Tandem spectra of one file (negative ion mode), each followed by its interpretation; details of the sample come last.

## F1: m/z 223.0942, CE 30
149.035/168
137.061/101 = C8H9O2-
113.021/137
85.028/206 = C4H5O2-
81.033/201 = C5H5O-
71.013/87 = C3H3O2-
69.033/150 = C4H5O-
59.013/1000 = C2H3O2-
57.035/201 = C3H5O-
41.005/72 = C2HO-
Annotation: Ion formula C12H15O4-; adduct and structure open. (p = 0.94). Elutes at 1.4 min.

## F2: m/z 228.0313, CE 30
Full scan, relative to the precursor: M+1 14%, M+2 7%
150.000/304
148.040/127 = C8H6NO2-
140.013/124
134.017/151
126.001/953 = C5H4NOS-
98.008/233 = C4H4NS-
85.030/325 = C4H5O2-
72.977/626 = C2HOS-
65.999/404 = C3NO-
60.976/1000 = CHOS-
Annotation: Likely formula C9H11NO4S ([M-H]-, ion C9H10NO4S-). (p = 0.88). Elutes at 1.6 min.

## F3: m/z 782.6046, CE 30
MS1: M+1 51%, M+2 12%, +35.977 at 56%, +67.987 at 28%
782.615/1000 = C45H84NO9- (precursor)
764.508/7
620.559/18 = C39H74NO4-
602.561/32 = C43H72N-
602.534/31
327.287/10 = C20H39O3-
179.063/5
119.034/19 = C4H7O4-
89.024/8 = C3H5O3-
Annotation: [M-H]- of HexCer 39:2;O3, C45H85NO9. (p = 0.96). Elutes at 1.6 min.

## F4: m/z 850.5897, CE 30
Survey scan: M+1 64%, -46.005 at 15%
850.589/91 = C48H85NO9P- (precursor)
776.553/1000 = C45H79NO7P-
327.230/20
Annotation: Ion formula C48H85NO9P-; adduct and structure open. Class: Glycerophospholipids. (p = 0.98). Elutes at 1.8 min.

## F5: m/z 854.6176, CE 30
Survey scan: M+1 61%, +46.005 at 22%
854.620/93 = C48H89NO9P- (precursor)
794.610/89
792.585/24
780.587/1000 = C45H83NO7P-
303.230/21
Annotation: Likely formula C46H86NO7P ([M+CH3COO]-, ion C48H89NO9P-). (p = 0.94). Elutes at 1.7 min.

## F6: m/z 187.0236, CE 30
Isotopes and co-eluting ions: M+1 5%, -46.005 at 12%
99.008/1000 = C4H3O3-
97.030/135 = C5H5O2-
87.008/76 = C3H3O3-
71.014/81 = C3H3O2-
69.034/83 = C4H5O-
43.019/23
Annotation: Ion formula C7H7O6-; adduct and structure open. (p = 1.00). Elutes at 1.3 min.

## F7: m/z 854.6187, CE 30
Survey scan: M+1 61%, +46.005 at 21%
854.630/56 = C48H89NO9P- (precursor)
854.610/47
794.615/106
780.587/1000 = C45H83NO7P-
Annotation: Likely formula C46H86NO7P ([M+CH3COO]-, ion C48H89NO9P-). Class: Glycerophospholipids. (p = 0.94). Elutes at 1.8 min.

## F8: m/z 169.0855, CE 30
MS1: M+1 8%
97.064/421 = C6H9O-
95.051/1000 = C6H7O-
79.960/115
69.042/213
67.020/315 = C4H3O-
43.021/56 = C2H3O-
Annotation: Ion formula C9H13O3-; adduct and structure open. (p = 0.93). Elutes at 1.5 min.

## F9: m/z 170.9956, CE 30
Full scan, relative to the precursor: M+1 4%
170.998/30 = C3H7O6S- (precursor)
96.960/1000 = HO4S-
79.956/38
59.014/84 = C2H3O2-
Annotation: Ion formula C3H7O6S-; adduct and structure open. Class: Organic sulfuric acids and derivatives. (p = 1.00). Elutes at 1.7 min.

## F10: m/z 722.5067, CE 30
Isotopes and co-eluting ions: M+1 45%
722.510/1000 = C41H73NO7P- (precursor)
436.278/59 = C21H43NO6P-
303.230/366 = C20H31O2-
Annotation: Likely formula C41H74NO7P ([M-H]-, ion C41H73NO7P-). Class: Glycerophospholipids. (p = 0.98). Elutes at 1.7 min.

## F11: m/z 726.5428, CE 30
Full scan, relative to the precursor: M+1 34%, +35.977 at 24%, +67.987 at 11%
726.546/1000 = C41H76NO9- (precursor)
578.250/16
578.240/24
564.499/38 = C35H66NO4-
546.487/103 = C35H64NO3-
509.198/11
305.234/22 = C16H33O5-
304.241/16
179.054/14 = C6H11O6-
89.025/18 = C3H5O3-
Annotation: Likely formula C41H77NO9 ([M-H]-, ion C41H76NO9-). (p = 0.94). Elutes at 1.7 min.

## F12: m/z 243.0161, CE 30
96.961/1000 = HO4S-
79.956/26
61.989/89
Annotation: Likely formula C6H12O8S ([M-H]-, ion C6H11O8S-). (p = 0.99). Elutes at 1.6 min.
Chance of each structure for C6H12O8S [M-H]-: CC1OC(OS(=O)(=O)O)C(O)C(O)C1O: 12%; CC1OC(O)C(O)C(OS(=O)(=O)O)C1O: 7%; [(2S)-3,4,5-trihydroxyoxan-2-yl]methyl hydrogen sulfate, O=S(=O)(O)OCC1OCC(O)C(O)C1O: 6%; CC(OS(=O)(=O)O)C(O)C(O)C(O)C=O: 5%; none of these: 70%

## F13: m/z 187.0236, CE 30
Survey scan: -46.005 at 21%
99.009/1000 = C4H3O3-
97.029/103 = C5H5O2-
87.008/57 = C3H3O3-
73.028/21
71.013/70 = C3H3O2-
69.034/89 = C4H5O-
43.019/40 = C2H3O-
Annotation: Ion formula C7H7O6-; adduct and structure open. (p = 1.00). Elutes at 1.3 min.

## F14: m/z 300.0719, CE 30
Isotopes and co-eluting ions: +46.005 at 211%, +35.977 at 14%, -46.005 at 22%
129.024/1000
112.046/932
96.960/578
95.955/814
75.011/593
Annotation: No annotation. Elutes at 1.7 min.

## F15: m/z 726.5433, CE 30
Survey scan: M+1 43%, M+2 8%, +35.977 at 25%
726.548/1000 = C41H76NO9- (precursor)
578.225/16
575.282/10
564.493/61 = C35H66NO4-
546.474/54 = C31H64NO6-
303.236/10 = C20H31O2-
179.057/9 = C6H11O6-
149.049/10
119.030/14
89.025/10 = C3H5O3-
Annotation: [M-H]- of HexCer 35:2;O3, C41H77NO9. (p = 0.98). Elutes at 1.7 min.

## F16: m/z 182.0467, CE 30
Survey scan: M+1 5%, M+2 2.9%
96.961/1000 = HO4S-
95.917/34
79.956/156
66.001/28
41.999/45 = CNO-
40.018/132 = C2H2N-
Annotation: Likely formula C5H13NO4S ([M-H]-, ion C5H12NO4S-). Class: Organic sulfuric acids and derivatives. (p = 0.93). Elutes at 1.7 min.

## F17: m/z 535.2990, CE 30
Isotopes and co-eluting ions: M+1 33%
535.301/1000 = C26H48O9P- (precursor)
307.260/546
275.202/332 = C18H27O2-
253.215/57 = C16H29O2-
253.084/38
227.035/81 = C13H7O4-
152.994/74 = C3H6O5P-
61.988/14
Annotation: Level 3: LPG 20:2 | C26H49O9P | [M-H]-. Elutes at 1.5 min.

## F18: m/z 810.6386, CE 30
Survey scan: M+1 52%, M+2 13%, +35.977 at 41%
810.645/1000 = C47H88NO9- (precursor)
808.616/5
808.059/6
648.594/13 = C41H78NO4-
630.575/42
Annotation: [M-H]- of HexCer 41:2;O3, C47H89NO9. (p = 0.98). Elutes at 1.8 min.

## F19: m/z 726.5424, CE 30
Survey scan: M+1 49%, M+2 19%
726.546/1000 = C41H76NO9- (precursor)
578.258/27
564.513/8 = C39H66NO-
564.493/52 = C35H66NO4-
546.488/60 = C35H64NO3-
304.234/8
292.258/6
279.232/14 = C18H31O2-
119.032/11
61.989/6
Annotation: Ion formula C41H76NO9-; adduct and structure open. Class: Sphingolipids. (p = 1.00). Elutes at 1.7 min.

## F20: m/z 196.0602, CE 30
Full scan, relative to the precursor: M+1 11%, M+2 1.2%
148.041/362 = C8H6NO2-
139.046/140
124.040/331 = C6H6NO2-
115.044/146
97.029/1000 = C5H5O2-
83.016/194
71.013/351 = C3H3O2-
69.036/352 = C4H5O-
67.021/369
40.021/296 = C2H2N-
Annotation: Ion formula C9H10NO4-; adduct and structure open. (p = 0.94). Elutes at 1.2 min.

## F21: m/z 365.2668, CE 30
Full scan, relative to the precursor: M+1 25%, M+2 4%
365.269/176 = C22H37O4- (precursor)
347.257/1000 = C22H35O3-
Annotation: Likely formula C22H38O4 ([M-H]-, ion C22H37O4-). (p = 0.99). Elutes at 1.5 min.

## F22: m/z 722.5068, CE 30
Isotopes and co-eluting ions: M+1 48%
722.510/1000 = C41H73NO7P- (precursor)
436.281/55 = C21H43NO6P-
418.269/9
303.231/342 = C20H31O2-
259.241/10
Annotation: Likely formula C41H74NO7P ([M-H]-, ion C41H73NO7P-). (p = 0.99). Elutes at 1.8 min.

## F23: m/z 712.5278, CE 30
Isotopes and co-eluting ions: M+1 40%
712.527/1000 = C40H74NO9- (precursor)
608.161/21
550.484/56 = C34H64NO4-
532.469/153 = C34H62NO3-
532.166/15
530.782/20
509.454/69 = C32H61O4-
179.056/28 = C6H11O6-
119.032/19
89.022/13
Annotation: Likely formula C40H75NO9 ([M-H]-, ion C40H74NO9-). Class: Sphingolipids. (p = 0.96). Elutes at 1.8 min.

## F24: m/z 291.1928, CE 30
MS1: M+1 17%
229.193/134
175.143/117
161.134/637 = C12H17-
147.114/358
129.091/134 = C7H13O2-
129.054/1000 = C6H9O3-
129.022/134
125.041/182
83.050/431 = C5H7O-
59.014/374 = C2H3O2-
Annotation: Ion formula C18H27O3-; adduct and structure open. (p = 0.97). Elutes at 1.3 min.

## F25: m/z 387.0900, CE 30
316.173/442
259.068/1000 = C8H19O5S2-
255.229/662
175.009/986
174.999/164
142.996/297
112.039/263 = C5H6NO2-
61.992/261
59.014/541 = C2H3O2-
57.978/189
Annotation: Ion formula C12H23N2O8S2-; adduct and structure open. Class: Carboxylic acids and derivatives. Another ion of the same compound would help confirm this. (p = 0.96). Elutes at 1.4 min.

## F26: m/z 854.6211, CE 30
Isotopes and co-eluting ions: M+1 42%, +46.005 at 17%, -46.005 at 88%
854.624/74 = C48H89NO9P- (precursor)
810.639/57 = C47H89NO7P-
795.557/21
794.601/64 = C46H85NO7P-
780.584/1000 = C45H83NO7P-
303.230/33
Annotation: Ion formula C48H89NO9P-; adduct and structure open. Class: Glycerophospholipids. (p = 0.94). Elutes at 1.7 min.

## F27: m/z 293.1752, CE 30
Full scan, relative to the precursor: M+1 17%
293.174/1000 = C17H25O4- (precursor)
275.193/112
275.165/447 = C17H23O3-
221.155/334 = C14H21O2-
220.146/533
96.965/265
79.959/121
67.056/74 = C5H7-
61.988/35
Annotation: Ion formula C17H25O4-; adduct and structure open. (p = 0.93). Elutes at 1.2 min.

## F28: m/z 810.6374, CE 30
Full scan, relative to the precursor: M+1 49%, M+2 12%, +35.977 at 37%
810.644/1000 = C47H88NO9- (precursor)
808.624/13
648.587/20 = C41H78NO4-
630.594/15 = C45H76N-
630.572/32
179.055/5 = C6H11O6-
Annotation: [M-H]- of HexCer 41:2;O3, C47H89NO9. (p = 0.95). Elutes at 1.7 min.

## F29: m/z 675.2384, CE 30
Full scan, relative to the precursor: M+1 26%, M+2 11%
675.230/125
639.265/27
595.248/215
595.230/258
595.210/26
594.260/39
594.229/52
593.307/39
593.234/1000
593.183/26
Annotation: Not annotated. Elutes at 1.2 min.

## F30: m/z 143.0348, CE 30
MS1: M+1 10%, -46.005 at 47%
97.031/161 = C5H5O2-
95.018/168
71.015/407 = C3H3O2-
69.035/172 = C4H5O-
59.015/311 = C2H3O2-
57.034/221 = C3H5O-
55.019/281 = C3H3O-
45.001/208
43.021/1000 = C2H3O-
41.004/975 = C2HO-
Annotation: Ion formula C6H7O4-; adduct and structure open. (p = 1.00). Elutes at 1.1 min.

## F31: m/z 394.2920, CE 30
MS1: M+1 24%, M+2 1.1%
364.281/1000 = C22H38NO3-
346.273/874 = C22H36NO2-
332.292/849
320.280/67
166.019/272
142.050/118 = C6H8NO3-
124.006/838
104.031/63
74.025/256 = C2H4NO2-
61.992/59
Annotation: Likely formula C23H41NO4 ([M-H]-, ion C23H40NO4-). Class: Carboxylic acids and derivatives. (p = 0.94). Elutes at 1.7 min.

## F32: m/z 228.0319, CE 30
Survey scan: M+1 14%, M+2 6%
140.018/137 = C6H6NOS-
126.001/1000 = C5H4NOS-
98.007/134 = C4H4NS-
96.999/172
95.022/189
90.034/184 = C6H4N-
83.992/408 = C3H2NS-
72.975/529 = C2HOS-
66.000/205
60.976/423 = CHOS-
Annotation: Tentative composition C9H10NO4S-. (p = 0.51). Elutes at 1.6 min.

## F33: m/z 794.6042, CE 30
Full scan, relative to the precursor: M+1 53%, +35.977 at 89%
794.611/1000 = C46H84NO9- (precursor)
632.546/12
614.553/48 = C40H72NO3-
364.318/5 = C23H42NO2-
331.260/9 = C22H35O2-
303.234/8 = C20H31O2-
179.054/7 = C6H11O6-
Annotation: [M-H]- of HexCer 40:3;O3, C46H85NO9. (p = 0.91). Elutes at 1.8 min.

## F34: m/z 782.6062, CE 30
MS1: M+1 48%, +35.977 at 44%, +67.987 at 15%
782.613/1000 = C45H84NO9- (precursor)
780.117/7
620.558/24 = C39H74NO4-
602.546/55 = C39H72NO3-
179.057/8 = C6H11O6-
119.033/9 = C4H7O4-
Annotation: [M-H]- of HexCer 39:2;O3, C45H85NO9. (p = 0.97). Elutes at 1.7 min.

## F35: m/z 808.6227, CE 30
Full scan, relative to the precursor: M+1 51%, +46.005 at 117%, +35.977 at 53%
808.624/1000 = C47H86NO9- (precursor)
751.507/6
646.568/19
628.565/39 = C41H74NO3-
179.061/7
119.033/6
Annotation: Likely formula C47H87NO9 ([M-H]-, ion C47H86NO9-). Class: Sphingolipids. (p = 0.97). Elutes at 1.7 min.

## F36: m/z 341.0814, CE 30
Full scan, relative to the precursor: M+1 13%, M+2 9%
341.081/1000 = C11H21N2O6S2- (precursor)
260.938/22
239.006/43 = C7H11O5S2-
211.019/56
146.082/182 = C6H12NO3-
139.980/18
130.035/28 = C5H8NOS-
122.959/18 = C2H3O2S2-
96.943/23 = HO2S2-
95.935/15
Annotation: Likely formula C11H22N2O6S2 ([M-H]-, ion C11H21N2O6S2-). Class: Carboxylic acids and derivatives. (p = 0.92). Elutes at 1.4 min.
Chance of each structure for C11H22N2O6S2 [M-H]-: CC(C)(CO)C(O)C(=O)NCCC(=O)NCCS(=O)(=O)S (in silico): 12%; none of these: 88%

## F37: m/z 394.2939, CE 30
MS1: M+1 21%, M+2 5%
364.284/1000 = C22H38NO3-
346.273/653 = C22H36NO2-
332.294/538 = C22H38NO-
320.292/173 = C21H38NO-
289.240/78
177.037/68
166.014/131
124.008/375
104.033/83
74.025/430 = C2H4NO2-
Annotation: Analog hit: FA 18:1 amide of serine | [M-H]- | delta +26.0157 | +C2H2. Formula C23H41NO4, [M-H]-. Probably C2H2 more (two carbons and a double bond); the site is not known. The formula is firmer than the structure. Elutes at 1.8 min.

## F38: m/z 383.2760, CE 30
365.263/81
347.256/1000 = C22H35O3-
138.059/25
Annotation: Likely formula C22H40O5 ([M-H]-, ion C22H39O5-). Class: Fatty Acyls. (p = 0.92). Elutes at 1.4 min.
Chance of each structure for C22H40O5 [M-H]-: CCCCC(C)(O)CC=CC1C(O)CC(=O)C1CCCCCCC(O)CO: 7%; CCCCC(C)CC(O)CCC1C(O)CC(=O)C1CCCCCCC(=O)O (in silico): 4%; none of these: 89%

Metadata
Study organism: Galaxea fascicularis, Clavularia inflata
Acquired on: ABI Sciex 6600 TripleTOF
Run details: treatment: control (27 °C); material: whole coral holobiont; time: 72 h; method: HILIC, negative mode; chromatography: HILIC; ACQUITY UPLC BEH Amide (100 x 2.1mm,1.7um)
Study: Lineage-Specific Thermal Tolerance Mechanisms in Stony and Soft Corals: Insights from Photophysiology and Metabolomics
